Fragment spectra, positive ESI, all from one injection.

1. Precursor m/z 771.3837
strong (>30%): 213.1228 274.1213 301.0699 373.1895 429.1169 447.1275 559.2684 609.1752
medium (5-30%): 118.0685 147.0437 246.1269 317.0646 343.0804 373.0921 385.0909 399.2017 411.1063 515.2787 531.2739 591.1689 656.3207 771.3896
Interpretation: Not annotated. It comes off at 4.7 min.

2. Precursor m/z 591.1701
strong (>30%): 367.0803 [C20H15O7+] 393.0958 [C22H17O7+] 411.1063 [C22H19O8+]
medium (5-30%): 313.0698 327.0854 [C18H15O6+] 429.1169 [C22H21O9+]
weak (<5%): 327.0486 337.0710 351.0854 [C20H15O6+] 355.0802 365.1007 369.0959 385.0905
Interpretation: The ion is C28H31O14+. It comes off at 4.7 min.

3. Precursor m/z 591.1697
strong (>30%): 367.0806 [C20H15O7+] 393.0959 [C22H17O7+] 411.1065 [C22H19O8+] 529.1332 [C26H25O12+]
medium (5-30%): 313.0701 327.0855 [C18H15O6+] 355.0813 [C19H15O7+] 385.0922 [C20H17O8+] 429.1169 [C22H21O9+] 489.1377 [C24H25O11+] 547.1426 [C26H27O13+] 555.1500 [C28H27O12+] 573.1589 [C28H29O13+] 591.1679 [C28H31O14+ (precursor)]
weak (<5%): 337.0681 341.1017 353.0649 [C19H13O7+] 365.1015 369.0971 409.0896 427.1017 475.1216 [C23H23O11+]
Interpretation: The ion is C28H31O14+. Likely class: Flavonoids. It comes off at 4.8 min.

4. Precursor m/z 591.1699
strong (>30%): 367.0803 [C20H15O7+] 393.0958 [C22H17O7+] 411.1063 [C22H19O8+]
medium (5-30%): 313.0698 327.0851 [C18H15O6+] 429.1172 [C22H21O9+]
weak (<5%): 327.0484 337.0698 351.0850 [C20H15O6+] 355.0800 365.1012 369.0953 385.0900 409.0919
Interpretation: The ion is C28H31O14+. Likely class: Flavonoids. It comes off at 4.7 min.

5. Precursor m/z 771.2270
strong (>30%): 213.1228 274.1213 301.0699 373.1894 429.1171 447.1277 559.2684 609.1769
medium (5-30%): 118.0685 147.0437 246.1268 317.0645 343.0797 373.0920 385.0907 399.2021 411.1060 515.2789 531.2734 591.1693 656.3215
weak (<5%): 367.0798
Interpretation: No annotation. It comes off at 4.8 min.

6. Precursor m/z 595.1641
strong (>30%): 299.0543 [C16H11O6+] 395.0750 413.0856 [C21H17O9+] 431.0963 [C21H19O10+]
medium (5-30%): 71.0497 [C4H7O+] 85.0288 [C4H5O2+] 129.0546 [C6H9O3+] 287.0543 [C15H11O6+] 301.0703 [C16H13O6+] 327.0495 [C17H11O7+] 329.0640 353.0638 367.0802 [C20H15O7+] 369.0587 385.0910 [C20H17O8+] 449.1064 [C21H21O11+]
weak (<5%): 311.0541 [C17H11O6+] 313.0702 323.0544 325.0699 339.0852 351.0491
Interpretation: The ion is C27H31O15+. Likely class: Flavonoids. It comes off at 4.7 min.

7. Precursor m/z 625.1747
strong (>30%): 313.0697 409.0908 425.0854 427.1014 [C22H19O9+] 443.0961 [C22H19O10+] 461.1067 [C22H21O11+]
medium (5-30%): 71.0497 [C4H7O+] 85.0288 [C4H5O2+] 301.0695 [C16H13O6+] 327.0856 [C18H15O6+] 329.0647 [C17H13O7+] 341.0643 [C18H13O7+] 343.0793 359.0737 367.0796 381.0963 [C21H17O7+] 383.0749 [C20H15O8+] 397.0908 [C21H17O8+] 399.1115 445.1116 [C22H21O10+] 479.1171 [C22H23O12+] 571.1420
Interpretation: The ion is C28H33O16+. Likely class: Flavonoids. It comes off at 4.7 min.

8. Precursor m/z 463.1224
strong (>30%): 313.0699 343.0804 [C18H15O7+] 367.0803 [C20H15O7+] 409.0908 [C22H17O8+] 427.1015 [C22H19O9+]
medium (5-30%): 301.0701 [C16H13O6+] 353.1013 [C20H17O6+] 379.0806 [C21H15O7+] 381.0956 [C21H17O7+] 391.0803 [C22H15O7+] 397.0910 [C21H17O8+] 445.1112 [C22H21O10+] 463.1222 [C22H23O11+ (precursor)]
weak (<5%): 325.0697 [C18H13O6+] 339.0857 [C19H15O6+] 341.0654
Interpretation: The ion is C22H23O11+. Likely class: Flavonoids. May be an in-source fragment. It comes off at 4.7 min.

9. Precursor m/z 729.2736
strong (>30%): 153.0543 [C8H9O3+] 307.0957 [C19H15O4+] 339.1219 [C20H19O5+] 351.1218 [C21H19O5+]
medium (5-30%): 167.0699 [C9H11O3+] 175.0750 [C11H11O2+] 187.0750 [C12H11O2+] 216.0776 229.0854 [C14H13O3+] 279.1015 [C18H15O3+] 309.1111 [C19H17O4+] 319.0954 [C20H15O4+] 321.1114 [C20H17O4+] 323.1271 [C20H19O4+] 341.1375 [C20H21O5+]
weak (<5%): 111.0441 161.0594 [C10H9O2+] 179.0695 [C10H11O3+] 189.0541 [C11H9O3+] 251.1054 276.0778 353.1366
Interpretation: The ion is C37H45O15+. It comes off at 4.7 min.

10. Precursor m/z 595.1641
strong (>30%): 299.0542 [C16H11O6+] 301.0699 [C16H13O6+] 395.0751 413.0856 [C21H17O9+] 431.0962 [C21H19O10+]
medium (5-30%): 71.0497 [C4H7O+] 85.0287 [C4H5O2+] 129.0545 [C6H9O3+] 287.0543 [C15H11O6+] 327.0491 [C17H11O7+] 329.0644 [C17H13O7+] 339.0854 [C19H15O6+] 353.0637 367.0802 [C20H15O7+] 369.0588 385.0905 [C20H17O8+] 449.1066 [C21H21O11+]
weak (<5%): 311.0539 323.0558 325.0686
Interpretation: The ion is C27H31O15+. It comes off at 4.7 min.

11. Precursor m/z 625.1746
strong (>30%): 313.0697 409.0906 427.1013 [C22H19O9+]
medium (5-30%): 301.0699 [C16H13O6+] 327.0857 [C18H15O6+] 329.0644 [C17H13O7+] 341.0645 [C18H13O7+] 343.0796 367.0791 381.0964 [C21H17O7+] 383.0749 [C20H15O8+] 399.1093 [C21H19O8+] 425.0851 443.0962 [C22H19O10+] 445.1119 [C22H21O10+] 461.1069 [C22H21O11+]
weak (<5%): 85.0289 [C4H5O2+] 325.0696 [C18H13O6+] 337.0685 353.0681 353.1002 479.1167 [C22H23O12+]
Interpretation: The ion is C28H33O16+. It comes off at 4.7 min.

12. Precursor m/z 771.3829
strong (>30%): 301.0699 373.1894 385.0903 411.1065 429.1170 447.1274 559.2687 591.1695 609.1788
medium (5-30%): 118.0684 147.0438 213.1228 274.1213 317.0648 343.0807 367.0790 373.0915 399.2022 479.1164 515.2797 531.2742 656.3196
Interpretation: Unknown. It comes off at 4.8 min.

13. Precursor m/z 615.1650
strong (>30%): 453.1145 [C22H22NaO9+] 615.1671 [C28H32NaO14+ (precursor)]
medium (5-30%): 349.0672 [C18H14NaO6+] 435.1042 [C22H20NaO8+]
weak (<5%): 127.0367 [C4H8NaO3+] 597.1587 [C28H30NaO13+]
Interpretation: Likely formula C28H32O14 ([M+Na]+, ion C28H32NaO14+). It comes off at 4.8 min.

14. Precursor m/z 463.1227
strong (>30%): 301.0700 [C16H13O6+] 313.0700 343.0805 [C18H15O7+]
medium (5-30%): 353.1013 [C20H17O6+] 367.0806 [C20H15O7+] 379.0813 [C21H15O7+] 391.0803 [C22H15O7+] 397.0907 [C21H17O8+] 409.0914 [C22H17O8+] 427.1016 [C22H19O9+] 445.1123 [C22H21O10+] 463.1220 [C22H23O11+ (precursor)]
weak (<5%): 213.1592 381.0957 [C21H17O7+]
Interpretation: The ion is C22H23O11+. It comes off at 4.8 min.

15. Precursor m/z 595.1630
strong (>30%): 301.0699 [C16H13O6+] 413.0849 431.0959 [C21H19O10+]
medium (5-30%): 71.0497 [C4H7O+] 85.0287 [C4H5O2+] 299.0543 [C16H11O6+] 343.0803 [C18H15O7+] 367.0807 [C20H15O7+] 395.0744 415.1287 433.1416 449.1066 [C21H21O11+]
weak (<5%): 129.0545 [C6H9O3+] 327.0487 329.0613 339.0860 353.0596 371.1065 381.0597 397.1197 399.0701 414.1248
Interpretation: The ion is C27H31O15+. It comes off at 4.8 min.

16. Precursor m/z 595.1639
strong (>30%): 395.0753 413.0857 [C21H17O9+] 431.0964 [C21H19O10+]
medium (5-30%): 71.0497 [C4H7O+] 85.0288 [C4H5O2+] 129.0546 [C6H9O3+] 287.0542 [C15H11O6+] 299.0544 [C16H11O6+] 301.0700 [C16H13O6+] 327.0493 [C17H11O7+] 329.0642 [C17H13O7+] 339.0852 [C19H15O6+] 367.0804 [C20H15O7+] 449.1070 [C21H21O11+]
weak (<5%): 311.0541 315.0490 353.0642 [C19H13O7+] 369.0589 [C19H13O8+] 385.0902 [C20H17O8+]
Interpretation: The ion is C27H31O15+. It comes off at 4.7 min.

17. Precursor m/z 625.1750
strong (>30%): 313.0701 409.0908 427.1014 [C22H19O9+]
medium (5-30%): 301.0700 [C16H13O6+] 327.0858 [C18H15O6+] 329.0648 [C17H13O7+] 341.0648 [C18H13O7+] 343.0800 [C18H15O7+] 367.0802 [C20H15O7+] 381.0963 [C21H17O7+] 383.0747 [C20H15O8+] 425.0859 443.0962 [C22H19O10+] 445.1120 [C22H21O10+] 461.1066 [C22H21O11+]
weak (<5%): 71.0496 85.0288 [C4H5O2+] 325.0691 353.1015 [C20H17O6+] 397.0902 399.1093 [C21H19O8+] 479.1182
Interpretation: The ion is C28H33O16+. It comes off at 4.7 min.

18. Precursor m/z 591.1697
strong (>30%): 367.0803 [C20H15O7+] 393.0958 [C22H17O7+] 411.1064 [C22H19O8+]
medium (5-30%): 313.0699 327.0850 [C18H15O6+] 429.1171 [C22H21O9+]
weak (<5%): 327.0485 337.0694 351.0848 [C20H15O6+] 355.0806 365.1011 [C21H17O6+] 369.0956 385.0912 529.1331
Interpretation: The ion is C28H31O14+. It comes off at 4.7 min.

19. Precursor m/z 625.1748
strong (>30%): 329.0647 [C17H13O7+] 409.0904 425.0859 427.1011 [C22H19O9+] 443.0963 [C22H19O10+] 461.1069 [C22H21O11+]
medium (5-30%): 71.0497 [C4H7O+] 85.0287 [C4H5O2+] 301.0701 [C16H13O6+] 313.0698 317.0651 [C16H13O7+] 327.0851 [C18H15O6+] 341.0640 343.0769 357.0597 [C18H13O8+] 359.0755 [C18H15O8+] 369.0960 [C20H17O7+] 381.0965 [C21H17O7+] 383.0756 [C20H15O8+] 397.0908 [C21H17O8+] 445.1108 479.1184 [C22H23O12+]
Interpretation: The ion is C28H33O16+. It comes off at 4.7 min.

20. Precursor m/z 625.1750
strong (>30%): 313.0697 409.0909 427.1013 [C22H19O9+] 443.0963 [C22H19O10+]
medium (5-30%): 85.0288 [C4H5O2+] 301.0692 327.0847 329.0645 [C17H13O7+] 341.0656 [C18H13O7+] 343.0798 [C18H15O7+] 367.0797 [C20H15O7+] 381.0963 [C21H17O7+] 383.0750 [C20H15O8+] 397.0900 425.0854 445.1118 [C22H21O10+] 461.1069 [C22H21O11+] 479.1173 [C22H23O12+] 571.1438 [C28H27O13+]
weak (<5%): 71.0497 [C4H7O+] 359.0754 [C18H15O8+] 399.1106
Interpretation: The ion is C28H33O16+. It comes off at 4.7 min.

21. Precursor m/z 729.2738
strong (>30%): 153.0543 [C8H9O3+] 307.0955 [C19H15O4+] 339.1219 [C20H19O5+] 351.1216 [C21H19O5+]
medium (5-30%): 161.0598 [C10H9O2+] 167.0698 [C9H11O3+] 175.0753 [C11H11O2+] 187.0745 191.0696 [C11H11O3+] 216.0770 229.0861 [C14H13O3+] 279.1015 [C18H15O3+] 309.1118 [C19H17O4+] 319.0959 [C20H15O4+] 323.1273 [C20H19O4+] 341.1375 [C20H21O5+] 353.1389 [C21H21O5+]
weak (<5%): 137.0595 189.0539 [C11H9O3+] 251.1061 276.0781 321.1114 [C20H17O4+]
Interpretation: The ion is C37H45O15+. It comes off at 4.7 min.

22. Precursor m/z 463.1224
strong (>30%): 313.0698 343.0804 [C18H15O7+] 367.0804 [C20H15O7+] 397.0908 [C21H17O8+] 409.0907 [C22H17O8+] 427.1013 [C22H19O9+]
medium (5-30%): 301.0699 [C16H13O6+] 353.1014 [C20H17O6+] 379.0802 [C21H15O7+] 381.0961 [C21H17O7+] 391.0802 [C22H15O7+] 445.1118 [C22H21O10+] 463.1224 [C22H23O11+ (precursor)]
weak (<5%): 325.0704 [C18H13O6+] 339.0853 [C19H15O6+]
Interpretation: The ion is C22H23O11+. Likely class: Flavonoids. May be an in-source fragment. It comes off at 4.7 min.

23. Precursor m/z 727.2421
strong (>30%): 257.0802 [C15H13O4+] 419.1326 [C21H23O9+]
medium (5-30%): 71.0497 [C4H7O+] 85.0288 [C4H5O2+]
weak (<5%): 127.0389 129.0544 [C6H9O3+] 145.0493 255.0644 269.0799 281.0801 299.0903 323.0900
Interpretation: Likely formula C33H42O18 ([M+H]+, ion C33H43O18+). It comes off at 4.8 min.

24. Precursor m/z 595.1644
strong (>30%): 299.0543 [C16H11O6+] 395.0752 413.0856 [C21H17O9+] 431.0962 [C21H19O10+]
medium (5-30%): 71.0497 [C4H7O+] 85.0288 [C4H5O2+] 129.0546 [C6H9O3+] 287.0542 [C15H11O6+] 327.0495 [C17H11O7+] 329.0649 [C17H13O7+] 353.0642 [C19H13O7+] 367.0802 [C20H15O7+] 369.0593 [C19H13O8+] 385.0905 [C20H17O8+] 449.1068 [C21H21O11+]
weak (<5%): 311.0538 [C17H11O6+] 313.0694 323.0548 325.0695 339.0485 339.0863 351.0494
Interpretation: The ion is C27H31O15+. Likely class: Flavonoids. It comes off at 4.7 min.

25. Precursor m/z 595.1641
strong (>30%): 299.0544 [C16H11O6+] 395.0751 413.0855 [C21H17O9+] 431.0963 [C21H19O10+]
medium (5-30%): 71.0486 [C4H7O+] 85.0276 [C4H5O2+] 129.0546 [C6H9O3+] 287.0546 [C15H11O6+] 327.0487 [C17H11O7+] 329.0643 [C17H13O7+] 353.0635 367.0803 [C20H15O7+] 369.0591 [C19H13O8+] 385.0900 449.1070 [C21H21O11+]
weak (<5%): 301.0697 [C16H13O6+] 311.0538 [C17H11O6+] 313.0697 323.0522 339.0483 339.0855 351.0482
Interpretation: The ion is C27H31O15+. Likely class: Flavonoids. It comes off at 4.7 min.

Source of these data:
Organism: Senna alexandrina
Acquired on: Orbitrap Fusion
Material: leaf
Setting: botanical garden, adult live plants
Dataset: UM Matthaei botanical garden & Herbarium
Keywords: Plant peptides
Repository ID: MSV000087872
